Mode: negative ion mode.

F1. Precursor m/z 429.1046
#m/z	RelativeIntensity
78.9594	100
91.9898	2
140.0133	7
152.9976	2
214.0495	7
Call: Composition C10H27N2O12P2-; not identified further. Confidence 0.97. Retention time: 761 s. Energy setting: 53.
Peak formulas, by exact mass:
- 78.9594: O3P-
- 214.0495: C5H13NO6P-
Structure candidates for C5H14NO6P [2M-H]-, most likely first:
- 0.30 glycerol-3-phosphoethanolamine, NCCOP(=O)(O)OCC(O)CO
- 0.70 something else

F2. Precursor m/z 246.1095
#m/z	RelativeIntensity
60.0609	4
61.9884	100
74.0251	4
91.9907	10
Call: Composition C9H16N3O5-; not identified further. Confidence 0.99. Retention time: 765 s. Energy setting: 53.

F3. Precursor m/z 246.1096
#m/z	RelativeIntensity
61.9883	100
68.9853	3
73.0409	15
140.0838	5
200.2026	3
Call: Composition C9H16N3O5-; not identified further. Confidence 0.98. Retention time: 790 s. Energy setting: 53.
Peak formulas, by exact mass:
- 73.0409: C2H5N2O-
- 140.0838: C6H10N3O-

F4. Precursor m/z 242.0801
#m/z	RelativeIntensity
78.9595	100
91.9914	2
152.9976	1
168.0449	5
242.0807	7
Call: Ion C7H17NO6P-, likely [M-H]- of C7H18NO6P; structure open. Class: Organic phosphoric acids and derivatives. Confidence 1.00. Retention time: 803 s. Energy setting: 53.
Peak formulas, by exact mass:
- 78.9595: O3P-
- 242.0807: precursor
Structure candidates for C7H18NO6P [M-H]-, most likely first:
- 0.30 CN(C)CCOP(=O)(O)OCC(O)CO
- 0.70 something else

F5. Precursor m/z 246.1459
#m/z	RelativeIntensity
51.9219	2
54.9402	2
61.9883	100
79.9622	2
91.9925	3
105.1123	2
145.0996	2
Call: Composition C10H20N3O4-; not identified further. Confidence 0.95. Retention time: 1101 s. Energy setting: 53.

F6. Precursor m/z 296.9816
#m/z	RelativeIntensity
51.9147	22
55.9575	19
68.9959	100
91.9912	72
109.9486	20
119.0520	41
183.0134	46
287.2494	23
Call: Composition C5H4F6NaO6-; not identified further. Another ion of the same compound would help confirm this. Confidence 0.90. Retention time: 1871 s. Energy setting: 53.

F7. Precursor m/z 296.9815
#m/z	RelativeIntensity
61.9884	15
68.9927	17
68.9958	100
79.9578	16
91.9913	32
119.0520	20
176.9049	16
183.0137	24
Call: Composition C5H4F6NaO6-; not identified further. Another ion of the same compound would help confirm this. Confidence 0.94. Retention time: 1923 s. Energy setting: 53.

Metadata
Species: Mus musculus
Acquired on: Thermo Q Exactive Orbitrap
Material: duodenum intestinal content
Treatment: vehicle (saline)
Time: 4 h after injection
Sample metadata: sample source: Intestinal content; treatment group: Vehicle; chromatography: HILIC; Merck SeQuant ZIC-HILIC (150 x 2.1 mm, 5 µm)
Data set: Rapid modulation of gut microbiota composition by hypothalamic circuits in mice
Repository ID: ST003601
